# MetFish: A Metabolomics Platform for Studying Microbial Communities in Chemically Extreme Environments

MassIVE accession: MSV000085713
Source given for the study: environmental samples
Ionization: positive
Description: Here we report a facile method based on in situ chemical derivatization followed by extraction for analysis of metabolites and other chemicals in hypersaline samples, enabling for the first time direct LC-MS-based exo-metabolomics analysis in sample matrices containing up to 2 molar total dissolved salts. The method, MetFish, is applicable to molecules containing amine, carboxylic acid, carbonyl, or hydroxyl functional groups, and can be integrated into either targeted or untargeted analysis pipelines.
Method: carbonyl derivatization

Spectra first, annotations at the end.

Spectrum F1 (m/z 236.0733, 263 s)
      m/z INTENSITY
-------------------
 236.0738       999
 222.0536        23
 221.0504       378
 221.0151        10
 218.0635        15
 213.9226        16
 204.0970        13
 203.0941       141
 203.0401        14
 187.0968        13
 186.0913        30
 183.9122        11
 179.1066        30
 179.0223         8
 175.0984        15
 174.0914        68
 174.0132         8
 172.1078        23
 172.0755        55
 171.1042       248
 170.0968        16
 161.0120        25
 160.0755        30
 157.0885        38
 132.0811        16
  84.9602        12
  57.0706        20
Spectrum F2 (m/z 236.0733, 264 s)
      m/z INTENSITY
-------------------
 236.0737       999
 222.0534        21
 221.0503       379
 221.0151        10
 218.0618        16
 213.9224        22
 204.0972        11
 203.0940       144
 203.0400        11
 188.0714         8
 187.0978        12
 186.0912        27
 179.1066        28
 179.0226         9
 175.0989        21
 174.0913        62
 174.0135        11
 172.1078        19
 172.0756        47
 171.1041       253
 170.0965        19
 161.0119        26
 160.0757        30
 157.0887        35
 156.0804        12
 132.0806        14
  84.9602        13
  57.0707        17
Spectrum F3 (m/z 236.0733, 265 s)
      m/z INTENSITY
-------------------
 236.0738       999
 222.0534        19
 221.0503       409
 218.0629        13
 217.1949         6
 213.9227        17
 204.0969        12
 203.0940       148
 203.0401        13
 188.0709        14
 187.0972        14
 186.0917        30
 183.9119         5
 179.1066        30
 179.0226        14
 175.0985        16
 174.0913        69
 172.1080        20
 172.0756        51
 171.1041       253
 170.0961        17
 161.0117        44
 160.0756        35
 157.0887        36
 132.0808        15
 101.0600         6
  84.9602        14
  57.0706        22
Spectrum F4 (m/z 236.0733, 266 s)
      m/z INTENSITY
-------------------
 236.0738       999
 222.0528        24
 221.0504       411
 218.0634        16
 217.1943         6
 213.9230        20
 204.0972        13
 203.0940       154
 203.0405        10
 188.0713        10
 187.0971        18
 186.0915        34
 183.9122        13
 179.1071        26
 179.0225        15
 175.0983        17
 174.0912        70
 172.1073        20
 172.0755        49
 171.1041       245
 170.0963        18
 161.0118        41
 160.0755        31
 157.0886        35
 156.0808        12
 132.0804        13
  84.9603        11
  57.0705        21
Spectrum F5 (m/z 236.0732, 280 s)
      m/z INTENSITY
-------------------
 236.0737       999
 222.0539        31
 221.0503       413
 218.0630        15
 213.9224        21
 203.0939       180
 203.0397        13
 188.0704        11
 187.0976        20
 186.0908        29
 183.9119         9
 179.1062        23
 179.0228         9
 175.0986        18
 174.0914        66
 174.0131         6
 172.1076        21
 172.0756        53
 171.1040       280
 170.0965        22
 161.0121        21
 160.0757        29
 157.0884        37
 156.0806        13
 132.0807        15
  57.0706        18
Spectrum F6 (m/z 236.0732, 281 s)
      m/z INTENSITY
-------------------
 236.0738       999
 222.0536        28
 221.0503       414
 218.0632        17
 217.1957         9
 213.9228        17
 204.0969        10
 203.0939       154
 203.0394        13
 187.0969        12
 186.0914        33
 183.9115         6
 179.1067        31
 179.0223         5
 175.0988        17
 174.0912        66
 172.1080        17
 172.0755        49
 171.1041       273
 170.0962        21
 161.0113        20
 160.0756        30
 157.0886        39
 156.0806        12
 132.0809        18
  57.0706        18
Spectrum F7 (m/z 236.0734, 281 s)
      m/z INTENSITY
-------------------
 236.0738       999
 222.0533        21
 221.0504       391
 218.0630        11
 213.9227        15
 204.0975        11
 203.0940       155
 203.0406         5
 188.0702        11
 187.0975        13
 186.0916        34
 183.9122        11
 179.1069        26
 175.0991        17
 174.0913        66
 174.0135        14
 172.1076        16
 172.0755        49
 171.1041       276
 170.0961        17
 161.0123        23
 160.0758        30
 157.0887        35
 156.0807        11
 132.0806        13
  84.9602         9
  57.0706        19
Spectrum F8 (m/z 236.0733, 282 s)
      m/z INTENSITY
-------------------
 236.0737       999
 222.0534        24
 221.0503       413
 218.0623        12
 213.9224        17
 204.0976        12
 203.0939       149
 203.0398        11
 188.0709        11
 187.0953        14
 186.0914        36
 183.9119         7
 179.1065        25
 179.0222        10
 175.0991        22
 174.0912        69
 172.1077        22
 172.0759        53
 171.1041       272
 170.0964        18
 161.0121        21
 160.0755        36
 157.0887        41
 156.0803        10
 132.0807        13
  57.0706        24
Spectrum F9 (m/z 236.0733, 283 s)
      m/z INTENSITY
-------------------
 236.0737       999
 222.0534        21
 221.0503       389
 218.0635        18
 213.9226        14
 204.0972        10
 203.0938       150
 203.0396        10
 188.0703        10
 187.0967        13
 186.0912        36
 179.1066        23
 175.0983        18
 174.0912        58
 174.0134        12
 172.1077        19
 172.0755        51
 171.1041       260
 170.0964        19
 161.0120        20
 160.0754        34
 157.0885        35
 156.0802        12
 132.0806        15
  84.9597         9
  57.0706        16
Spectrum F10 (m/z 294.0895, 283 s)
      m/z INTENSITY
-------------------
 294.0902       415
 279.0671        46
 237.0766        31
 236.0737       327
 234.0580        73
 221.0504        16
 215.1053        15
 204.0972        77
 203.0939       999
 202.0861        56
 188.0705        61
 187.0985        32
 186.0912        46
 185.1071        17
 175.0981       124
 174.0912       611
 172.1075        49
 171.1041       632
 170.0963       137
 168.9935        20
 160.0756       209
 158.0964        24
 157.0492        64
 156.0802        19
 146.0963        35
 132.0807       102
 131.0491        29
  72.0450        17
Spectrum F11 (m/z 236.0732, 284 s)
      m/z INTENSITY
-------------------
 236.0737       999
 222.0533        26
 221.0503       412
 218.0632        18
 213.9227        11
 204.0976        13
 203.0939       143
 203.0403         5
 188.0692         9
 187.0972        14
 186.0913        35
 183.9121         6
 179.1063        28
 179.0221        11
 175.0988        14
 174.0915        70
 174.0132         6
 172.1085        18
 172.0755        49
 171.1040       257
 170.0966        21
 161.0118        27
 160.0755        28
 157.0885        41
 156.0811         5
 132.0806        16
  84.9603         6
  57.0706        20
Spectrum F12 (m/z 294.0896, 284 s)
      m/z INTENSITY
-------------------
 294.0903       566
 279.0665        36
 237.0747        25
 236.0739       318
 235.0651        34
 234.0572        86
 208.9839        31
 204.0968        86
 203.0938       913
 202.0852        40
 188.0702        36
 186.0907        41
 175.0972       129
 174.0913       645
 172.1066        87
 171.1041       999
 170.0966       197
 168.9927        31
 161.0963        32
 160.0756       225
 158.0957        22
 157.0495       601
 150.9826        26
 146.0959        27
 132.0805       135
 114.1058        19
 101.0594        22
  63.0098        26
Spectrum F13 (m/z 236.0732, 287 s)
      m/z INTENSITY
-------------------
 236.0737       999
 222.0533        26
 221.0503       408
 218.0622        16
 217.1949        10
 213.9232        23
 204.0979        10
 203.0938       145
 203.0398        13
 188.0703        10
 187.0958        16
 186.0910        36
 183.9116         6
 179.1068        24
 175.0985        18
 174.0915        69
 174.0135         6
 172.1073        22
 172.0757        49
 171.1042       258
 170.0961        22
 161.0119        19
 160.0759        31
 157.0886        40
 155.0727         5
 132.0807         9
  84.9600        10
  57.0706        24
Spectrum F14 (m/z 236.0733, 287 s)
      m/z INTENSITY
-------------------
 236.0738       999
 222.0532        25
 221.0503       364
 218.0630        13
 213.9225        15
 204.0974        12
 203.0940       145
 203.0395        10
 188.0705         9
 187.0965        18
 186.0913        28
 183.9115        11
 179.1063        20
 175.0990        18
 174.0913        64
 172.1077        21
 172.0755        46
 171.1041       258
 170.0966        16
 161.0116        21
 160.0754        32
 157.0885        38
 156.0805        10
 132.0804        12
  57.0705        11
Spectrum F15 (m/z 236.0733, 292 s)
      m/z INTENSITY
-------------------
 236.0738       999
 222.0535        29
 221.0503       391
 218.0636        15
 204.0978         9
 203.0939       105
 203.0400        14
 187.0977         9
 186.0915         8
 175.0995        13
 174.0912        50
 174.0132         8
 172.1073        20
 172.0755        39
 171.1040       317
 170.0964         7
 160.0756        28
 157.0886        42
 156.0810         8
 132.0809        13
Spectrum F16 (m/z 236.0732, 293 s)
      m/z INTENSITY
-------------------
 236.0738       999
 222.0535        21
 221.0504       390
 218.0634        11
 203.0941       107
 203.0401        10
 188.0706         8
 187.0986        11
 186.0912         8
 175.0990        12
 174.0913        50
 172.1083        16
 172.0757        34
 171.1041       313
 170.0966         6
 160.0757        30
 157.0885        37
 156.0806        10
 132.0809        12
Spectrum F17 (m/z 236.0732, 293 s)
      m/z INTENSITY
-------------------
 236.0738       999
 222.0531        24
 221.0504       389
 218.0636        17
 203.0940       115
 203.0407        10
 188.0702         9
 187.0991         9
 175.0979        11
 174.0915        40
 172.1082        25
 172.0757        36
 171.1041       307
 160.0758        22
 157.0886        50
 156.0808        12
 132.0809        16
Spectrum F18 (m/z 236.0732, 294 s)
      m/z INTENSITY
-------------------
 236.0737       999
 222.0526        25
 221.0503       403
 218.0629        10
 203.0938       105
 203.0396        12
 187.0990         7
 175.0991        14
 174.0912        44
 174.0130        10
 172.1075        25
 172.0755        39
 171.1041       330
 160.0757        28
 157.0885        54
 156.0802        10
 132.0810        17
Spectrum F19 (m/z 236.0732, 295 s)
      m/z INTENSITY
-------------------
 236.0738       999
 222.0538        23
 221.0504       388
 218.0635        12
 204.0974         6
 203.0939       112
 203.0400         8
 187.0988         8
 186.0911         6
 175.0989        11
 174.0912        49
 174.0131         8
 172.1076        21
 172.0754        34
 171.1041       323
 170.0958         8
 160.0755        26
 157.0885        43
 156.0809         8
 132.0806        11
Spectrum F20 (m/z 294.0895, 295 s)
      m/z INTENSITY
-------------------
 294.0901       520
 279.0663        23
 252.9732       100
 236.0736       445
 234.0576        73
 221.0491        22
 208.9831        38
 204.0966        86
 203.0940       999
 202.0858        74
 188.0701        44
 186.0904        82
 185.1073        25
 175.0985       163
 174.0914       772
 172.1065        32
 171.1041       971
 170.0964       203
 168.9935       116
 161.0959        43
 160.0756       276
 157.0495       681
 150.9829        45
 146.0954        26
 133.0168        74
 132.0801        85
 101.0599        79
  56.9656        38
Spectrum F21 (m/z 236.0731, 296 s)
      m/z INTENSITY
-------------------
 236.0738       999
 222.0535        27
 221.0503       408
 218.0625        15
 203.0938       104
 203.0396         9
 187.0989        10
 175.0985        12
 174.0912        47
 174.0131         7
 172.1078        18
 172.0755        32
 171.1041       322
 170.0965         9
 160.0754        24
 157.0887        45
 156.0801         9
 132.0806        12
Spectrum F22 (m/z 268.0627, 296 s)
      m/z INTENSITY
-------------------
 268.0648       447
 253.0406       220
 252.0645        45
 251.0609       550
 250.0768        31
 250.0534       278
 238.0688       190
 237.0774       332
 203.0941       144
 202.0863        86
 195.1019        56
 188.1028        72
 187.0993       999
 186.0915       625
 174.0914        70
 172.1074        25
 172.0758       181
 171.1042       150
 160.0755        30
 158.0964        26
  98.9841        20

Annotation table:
F1 (236.0733): Composition C12H14NO2S+; not identified further. May be an in-source fragment. Confidence 1.00.
Fragment ions: 57.0706 C4H9+; 132.0811 C9H10N+; 157.0885 C11H11N+•; 160.0755 C10H10NO+; 170.0968 C12H12N+; 172.0755 C11H10NO+; 174.0914 C11H12NO+; 186.0913 C12H12NO+; 203.0941 C12H13NO2+•; 218.0635 C12H12NOS+; 221.0504 C11H11NO2S+•; 236.0738 precursor
F2 (236.0733): Composition C12H14NO2S+; not identified further. Class: Naphthalenes. May be an in-source fragment.
Fragment ions: 57.0707 C4H9+; 160.0757 C10H10NO+; 170.0965 C12H12N+; 172.0756 C11H10NO+; 174.0913 C11H12NO+; 186.0912 C12H12NO+; 203.0940 C12H13NO2+•; 221.0503 C11H11NO2S+•; 236.0737 precursor
F3 (236.0733): Composition C12H14NO2S+; not identified further. Class: Naphthalenes. May be an in-source fragment.
Fragment ions: 57.0706 C4H9+; 160.0756 C10H10NO+; 170.0961 C12H12N+; 172.0756 C11H10NO+; 174.0913 C11H12NO+; 186.0917 C12H12NO+; 203.0940 C12H13NO2+•; 221.0503 C11H11NO2S+•; 236.0738 precursor
F4 (236.0733): Composition C12H14NO2S+; not identified further. Class: Naphthalenes. May be an in-source fragment. Confidence 1.00.
Fragment ions: 57.0705 C4H9+; 160.0755 C10H10NO+; 170.0963 C12H12N+; 172.0755 C11H10NO+; 174.0912 C11H12NO+; 186.0915 C12H12NO+; 203.0940 C12H13NO2+•; 221.0504 C11H11NO2S+•; 236.0738 precursor
F5 (236.0732): Composition C12H14NO2S+; not identified further. Class: Naphthalenes. May be an in-source fragment.
Fragment ions: 57.0706 C4H9+; 160.0757 C10H10NO+; 170.0965 C12H12N+; 172.0756 C11H10NO+; 174.0914 C11H12NO+; 203.0939 C12H13NO2+•; 221.0503 C11H11NO2S+•; 236.0737 precursor
F6 (236.0732): Composition C12H14NO2S+; not identified further. Class: Naphthalenes. May be an in-source fragment. Confidence 1.00.
Fragment ions: 57.0706 C4H9+; 132.0809 C9H10N+; 160.0756 C10H10NO+; 170.0962 C12H12N+; 172.0755 C11H10NO+; 174.0912 C11H12NO+; 186.0914 C12H12NO+; 203.0939 C12H13NO2+•; 221.0503 C11H11NO2S+•; 236.0738 precursor
F7 (236.0734): Composition C12H14NO2S+; not identified further. Class: Naphthalenes. May be an in-source fragment. Confidence 1.00.
Fragment ions: 57.0706 C4H9+; 160.0758 C10H10NO+; 170.0961 C12H12N+; 172.0755 C11H10NO+; 174.0913 C11H12NO+; 186.0916 C12H12NO+; 203.0940 C12H13NO2+•; 221.0504 C11H11NO2S+•; 236.0738 precursor
F8 (236.0733): Composition C12H14NO2S+; not identified further. Class: Naphthalenes. May be an in-source fragment.
Fragment ions: 57.0706 C4H9+; 157.0887 C11H11N+•; 160.0755 C10H10NO+; 170.0964 C12H12N+; 172.0759 C11H10NO+; 174.0912 C11H12NO+; 186.0914 C12H12NO+; 203.0939 C12H13NO2+•; 221.0503 C11H11NO2S+•; 236.0737 precursor
F9 (236.0733): Composition C12H14NO2S+; not identified further. Class: Naphthalenes. May be an in-source fragment. Confidence 1.00.
Fragment ions: 57.0706 C4H9+; 160.0754 C10H10NO+; 170.0964 C12H12N+; 172.0755 C11H10NO+; 174.0912 C11H12NO+; 186.0912 C12H12NO+; 218.0635 C12H12NOS+; 221.0503 C11H11NO2S+•; 236.0737 precursor
F10 (294.0895): C13H16N3O3S+; most likely C13H15N3O3S as [M+H]+. No structure assigned. Class: Naphthalenes.
Fragment ions: 132.0807 C9H10N+; 160.0756 C10H10NO+; 170.0963 C12H12N+; 174.0912 C11H12NO+; 186.0912 C12H12NO+; 188.0705 C11H10NO2+; 202.0861 C12H12NO2+; 203.0939 C12H13NO2+•; 236.0737 C12H14NO2S+; 294.0902 precursor
Possible structures for C13H15N3O3S [M+H]+ (probability): 0.13 CN(C)c1cccc2c(S(=O)(=O)NNC=O)cccc12 (in silico); 0.87 something else
F11 (236.0732): Composition C12H14NO2S+; not identified further. Class: Naphthalenes. May be an in-source fragment.
Fragment ions: 57.0706 C4H9+; 160.0755 C10H10NO+; 170.0966 C12H12N+; 172.0755 C11H10NO+; 174.0915 C11H12NO+; 186.0913 C12H12NO+; 203.0939 C12H13NO2+•; 221.0503 C11H11NO2S+•; 236.0737 precursor
F12 (294.0896): C13H16N3O3S+; most likely C13H15N3O3S as [M+H]+. No structure assigned. Confidence 0.96.
Fragment ions: 132.0805 C9H10N+; 157.0495 C5H7N3O3+•; 160.0756 C10H10NO+; 170.0966 C12H12N+; 174.0913 C11H12NO+; 236.0739 C12H14NO2S+; 294.0903 precursor
Possible structures for C13H15N3O3S [M+H]+ (probability): 0.13 CN(C)c1cccc2c(S(=O)(=O)NNC=O)cccc12 (in silico); 0.87 something else
F13 (236.0732): Composition C12H14NO2S+; not identified further. Class: Naphthalenes. May be an in-source fragment. Confidence 1.00.
Fragment ions: 57.0706 C4H9+; 160.0759 C10H10NO+; 170.0961 C12H12N+; 172.0757 C11H10NO+; 174.0915 C11H12NO+; 221.0503 C11H11NO2S+•; 236.0737 precursor
F14 (236.0733): Composition C12H14NO2S+; not identified further. Confidence 1.00.
Fragment ions: 157.0885 C11H11N+•; 160.0754 C10H10NO+; 170.0966 C12H12N+; 172.0755 C11H10NO+; 174.0913 C11H12NO+; 186.0913 C12H12NO+; 203.0940 C12H13NO2+•; 221.0503 C11H11NO2S+•; 236.0738 precursor
F15 (236.0733): Composition C12H14NO2S+; not identified further. Class: Naphthalenes. May be an in-source fragment.
Fragment ions: 157.0886 C11H11N+•; 160.0756 C10H10NO+; 172.0755 C11H10NO+; 174.0912 C11H12NO+; 203.0939 C12H13NO2+•; 221.0503 C11H11NO2S+•; 236.0738 precursor
F16 (236.0732): Composition C12H14NO2S+; not identified further. Class: Naphthalenes. May be an in-source fragment. Confidence 1.00.
Fragment ions: 160.0757 C10H10NO+; 172.0757 C11H10NO+; 174.0913 C11H12NO+; 203.0941 C12H13NO2+•; 221.0504 C11H11NO2S+•; 236.0738 precursor
F17 (236.0732): Composition C12H14NO2S+; not identified further. May be an in-source fragment. Confidence 1.00.
Fragment ions: 132.0809 C9H10N+; 157.0886 C11H11N+•; 160.0758 C10H10NO+; 172.0757 C11H10NO+; 174.0915 C11H12NO+; 203.0940 C12H13NO2+•; 218.0636 C12H12NOS+; 221.0504 C11H11NO2S+•; 236.0738 precursor
F18 (236.0732): Composition C12H14NO2S+; not identified further. Class: Naphthalenes. May be an in-source fragment. Confidence 1.00.
Fragment ions: 132.0810 C9H10N+; 157.0885 C11H11N+•; 160.0757 C10H10NO+; 172.0755 C11H10NO+; 174.0912 C11H12NO+; 221.0503 C11H11NO2S+•; 236.0737 precursor
F19 (236.0732): Composition C12H14NO2S+; not identified further. Class: Naphthalenes. May be an in-source fragment.
Fragment ions: 157.0885 C11H11N+•; 160.0755 C10H10NO+; 172.0754 C11H10NO+; 174.0912 C11H12NO+; 203.0939 C12H13NO2+•; 221.0504 C11H11NO2S+•; 236.0738 precursor
F20 (294.0895): C13H16N3O3S+; most likely C13H15N3O3S as [M+H]+. No structure assigned. Class: Naphthalenes. Confidence 0.95.
Fragment ions: 101.0599 C5H9O2+; 157.0495 C5H7N3O3+•; 160.0756 C10H10NO+; 161.0959 C11H13O+; 170.0964 C12H12N+; 174.0914 C11H12NO+; 203.0940 C12H13NO2+•; 294.0901 precursor
Possible structures for C13H15N3O3S [M+H]+ (probability): 0.13 CN(C)c1cccc2c(S(=O)(=O)NNC=O)cccc12 (in silico); 0.87 something else
F21 (236.0731): Composition C12H14NO2S+; not identified further. Class: Naphthalenes. May be an in-source fragment. Confidence 1.00.
Fragment ions: 157.0887 C11H11N+•; 160.0754 C10H10NO+; 172.0755 C11H10NO+; 174.0912 C11H12NO+; 221.0503 C11H11NO2S+•; 236.0738 precursor
F22 (268.0627): C12H14NO4S+; most likely C12H13NO4S as [M+H]+. No structure assigned.
Fragment ions: 172.0758 C11H10NO+; 174.0914 C11H12NO+; 186.0915 C12H12NO+; 187.0993 C12H13NO+•; 202.0863 C12H12NO2+; 203.0941 C12H13NO2+•; 250.0534 C12H12NO3S+; 251.0609 C12H13NO3S+•; 253.0406 C11H11NO4S+•; 268.0648 precursor
Possible structures for C12H13NO4S [M+H]+ (probability): 0.34 5-(dimethylamino)-1-hydroxynaphthalene-2-sulfonic acid, CN(C)c1cccc2c(O)c(S(=O)(=O)O)ccc12; 0.03 6-(dimethylamino)-4-hydroxynaphthalene-2-sulfonic acid, CN(C)c1ccc2cc(S(=O)(=O)O)cc(O)c2c1; 0.63 something else
